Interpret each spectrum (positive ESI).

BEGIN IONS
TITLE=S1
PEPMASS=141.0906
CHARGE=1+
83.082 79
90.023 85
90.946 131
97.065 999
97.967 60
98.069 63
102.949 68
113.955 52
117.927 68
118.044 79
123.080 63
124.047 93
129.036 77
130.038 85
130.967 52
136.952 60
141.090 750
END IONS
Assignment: The ion is C8H13O2+. (p = 0.90). Elutes at 59 s.
Assigned peaks: 97.065: C6H9O+ (C2H4O lost) | 123.080: C8H11O+ (H2O lost) | 141.090: precursor

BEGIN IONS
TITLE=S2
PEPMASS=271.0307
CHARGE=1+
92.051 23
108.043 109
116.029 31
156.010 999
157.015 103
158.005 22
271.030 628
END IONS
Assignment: C9H10N4O2S2, seen as [M+H]+. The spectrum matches sulfamethizole, Cc1nnc(NS(=O)(=O)c2ccc(N)cc2)s1 (MSI level 2). No standard was run, so an isomer is possible. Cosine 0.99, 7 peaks. Elutes at 124 s.
Assigned peaks: 108.043: C4H4N4+• | 156.010: C6H6NO2S+ (piece *S(=O)(=O)c1ccc(N)cc1) | 271.030: precursor

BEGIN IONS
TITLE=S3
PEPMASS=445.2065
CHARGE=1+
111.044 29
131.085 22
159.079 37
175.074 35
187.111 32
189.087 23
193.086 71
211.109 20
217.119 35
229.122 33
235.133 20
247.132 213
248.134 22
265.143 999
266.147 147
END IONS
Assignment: [M+H]+ of C21H32O10; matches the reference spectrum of CC(C=CC1(O)C2(C)COC1(C)CC(OC1OC(CO)C(O)C(O)C1O)C2)=CC(=O)O. Stereochemistry is not determined. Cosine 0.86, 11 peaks. Elutes at 138 s.
Assigned peaks: 111.044: C6H7O2+ | 187.111: C13H15O+ | 193.086: C11H13O3+ | 229.122: C15H17O2+ | 235.133: C14H19O3+ | 247.132: C15H19O3+ | 265.143: C15H21O4+

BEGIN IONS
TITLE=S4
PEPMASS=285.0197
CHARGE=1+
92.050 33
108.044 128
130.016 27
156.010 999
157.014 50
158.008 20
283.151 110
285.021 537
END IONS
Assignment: Sulfachloropyridazine, Nc1ccc(S(=O)(=O)Nc2ccc(Cl)nn2)cc1; C10H9ClN4O2S, [M+H]+. No standard was run. (p = 0.90). Elutes at 144 s.
Possible structures for C10H9ClN4O2S [M+H]+ (probability): Sulfachloropyridazine, Nc1ccc(S(=O)(=O)Nc2ccc(Cl)nn2)cc1 90% | Sulfaclozine, Nc1ccc(S(=O)(=O)Nc2cncc(Cl)n2)cc1 4% | something else 6%
Assigned peaks: 108.044: C6H6NO+ | 156.010: C6H6NO2S+ (piece *S(=O)(=O)c1ccc(N)cc1) | 285.021: precursor

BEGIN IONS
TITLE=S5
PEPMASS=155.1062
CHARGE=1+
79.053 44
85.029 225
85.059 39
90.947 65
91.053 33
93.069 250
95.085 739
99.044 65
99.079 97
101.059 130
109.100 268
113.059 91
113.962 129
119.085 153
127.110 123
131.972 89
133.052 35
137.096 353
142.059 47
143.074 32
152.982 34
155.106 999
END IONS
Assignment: The ion is C9H15O2+. (p = 1.00). Elutes at 212 s.
Assigned peaks: 85.029: C4H5O2+ (C5H10 lost) | 93.069: C7H9+ (C2H6O2 lost) | 95.085: C7H11+ (C2H4O2 lost) | 99.044: C5H7O2+ (C4H8 lost) | 101.059: C5H9O2+ (C4H6 lost) | 109.100: C8H13+ (CH2O2 lost) | 113.059: C6H9O2+ (C3H6 lost) | 119.085: C9H11+ (2 H2O lost) | 137.096: C9H13O+ (H2O lost) | 155.106: precursor

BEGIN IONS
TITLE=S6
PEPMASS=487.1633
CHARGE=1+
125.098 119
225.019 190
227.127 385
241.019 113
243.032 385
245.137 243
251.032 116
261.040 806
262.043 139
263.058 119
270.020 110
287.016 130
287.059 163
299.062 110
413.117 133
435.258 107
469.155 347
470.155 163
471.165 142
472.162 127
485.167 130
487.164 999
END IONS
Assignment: Formula C21H20F2N8O4 ([M+H]+), rings plus double bonds: 15. No structure assigned. Elutes at 250 s.
Assigned peaks: 413.117: C19H15F2N6O3+ (C2H6N2O lost) | 469.155: C21H19F2N8O3+ (H2O lost) | 487.164: precursor

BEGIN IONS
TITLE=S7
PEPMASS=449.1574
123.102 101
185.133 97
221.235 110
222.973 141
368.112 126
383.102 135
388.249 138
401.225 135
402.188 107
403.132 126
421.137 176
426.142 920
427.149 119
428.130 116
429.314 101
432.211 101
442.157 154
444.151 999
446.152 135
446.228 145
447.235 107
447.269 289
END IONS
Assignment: Unknown. Elutes at 315 s.

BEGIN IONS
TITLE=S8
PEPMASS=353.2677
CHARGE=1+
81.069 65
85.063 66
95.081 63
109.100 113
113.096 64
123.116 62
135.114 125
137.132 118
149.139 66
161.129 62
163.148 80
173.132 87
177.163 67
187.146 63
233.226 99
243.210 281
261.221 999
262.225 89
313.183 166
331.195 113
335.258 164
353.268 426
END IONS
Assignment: [M+H]+ of C21H36O4. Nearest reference: MG 18:3; the fit is partial. The chain is known only by its carbons and double bonds. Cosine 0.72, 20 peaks. Elutes at 320 s.
Assigned peaks: 109.100: C8H13+ | 113.096: C7H13O+ | 123.116: C9H15+ | 137.132: C10H17+ | 163.148: C12H19+ | 173.132: C13H17+ | 177.163: C13H21+ | 233.226: C17H29+ | 243.210: C18H27+ | 261.221: C18H29O+ (C3H8O3 lost) | 335.258: C21H35O3+ (H2O lost) | 353.268: precursor

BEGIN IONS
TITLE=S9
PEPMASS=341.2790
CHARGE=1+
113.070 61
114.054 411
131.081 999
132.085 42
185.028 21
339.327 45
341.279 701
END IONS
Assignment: C19H37N2O3+; most likely C19H36N2O3 as [M+H]+. No structure assigned. (p = 0.93). Elutes at 362 s.
Possible structures for C19H36N2O3 [M+H]+ (probability): CCCCCCCCCCCCCC(=O)NCCN1CCOC1=O (in silico) 16% | something else 84%
Assigned peaks: 113.070: C5H9N2O+ | 114.054: C5H8NO2+ | 131.081: C5H11N2O2+ | 341.279: precursor

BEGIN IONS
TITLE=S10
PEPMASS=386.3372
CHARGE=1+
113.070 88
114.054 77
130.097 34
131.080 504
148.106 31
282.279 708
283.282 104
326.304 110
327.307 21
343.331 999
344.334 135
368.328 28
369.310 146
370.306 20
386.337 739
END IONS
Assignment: C21H44N3O3+; most likely C21H43N3O3 as [M+H]+. No structure assigned. (p = 0.98). Elutes at 369 s.
Possible structures for C21H43N3O3 [M+H]+ (probability): CCCCCCCCCCCCCCCC(=O)NCCN(CCO)C(N)=O (in silico) 21% | something else 79%
Assigned peaks: 113.070: C5H9N2O+ | 114.054: C5H8NO2+ | 282.279: C18H36NO+ | 326.304: C20H40NO2+ (CH4N2O lost) | 343.331: C20H43N2O2+ (HNCO lost) | 369.310: C21H41N2O3+ (NH3 lost) | 386.337: precursor

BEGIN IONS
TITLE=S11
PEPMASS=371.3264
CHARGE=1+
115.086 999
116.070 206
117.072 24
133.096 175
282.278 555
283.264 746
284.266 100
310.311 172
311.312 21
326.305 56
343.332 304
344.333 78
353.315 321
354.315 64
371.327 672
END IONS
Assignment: The ion is C21H43N2O3+. (p = 1.00). Elutes at 374 s.
Assigned peaks: 115.086: C5H11N2O+ | 116.070: C5H10NO2+ | 133.096: C5H13N2O2+ | 282.278: C18H36NO+ (C3H7NO2 lost) | 283.264: C18H35O2+ (C3H8N2O lost) | 310.311: C20H40NO+ (CH3NO2 lost) | 326.305: C20H40NO2+ (CH3NO lost) | 343.332: C20H43N2O2+ (CO lost) | 353.315: C21H41N2O2+ (H2O lost) | 371.327: precursor

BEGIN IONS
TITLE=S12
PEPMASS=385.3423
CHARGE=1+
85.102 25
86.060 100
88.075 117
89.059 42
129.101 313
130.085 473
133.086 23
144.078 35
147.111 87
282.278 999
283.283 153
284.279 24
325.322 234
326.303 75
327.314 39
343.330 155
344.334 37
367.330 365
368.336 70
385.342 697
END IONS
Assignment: C22H45N2O3+; most likely C22H44N2O3 as [M+H]+. No structure assigned. (p = 0.99). Elutes at 380 s.
Possible structures for C22H44N2O3 [M+H]+ (probability): CCCCCCCCCCCCCCCC(=O)NCCN(CCO)C(C)=O (in silico) 16% | something else 84%
Assigned peaks: 86.060: C4H8NO+ | 88.075: C4H10NO+ | 129.101: C6H13N2O+ | 130.085: C6H12NO2+ | 282.278: C18H36NO+ | 325.322: C20H41N2O+ (C2H4O2 lost) | 326.303: C20H40NO2+ (C2H5NO lost) | 343.330: C20H43N2O2+ (C2H2O lost) | 367.330: C22H43N2O2+ (H2O lost) | 385.342: precursor
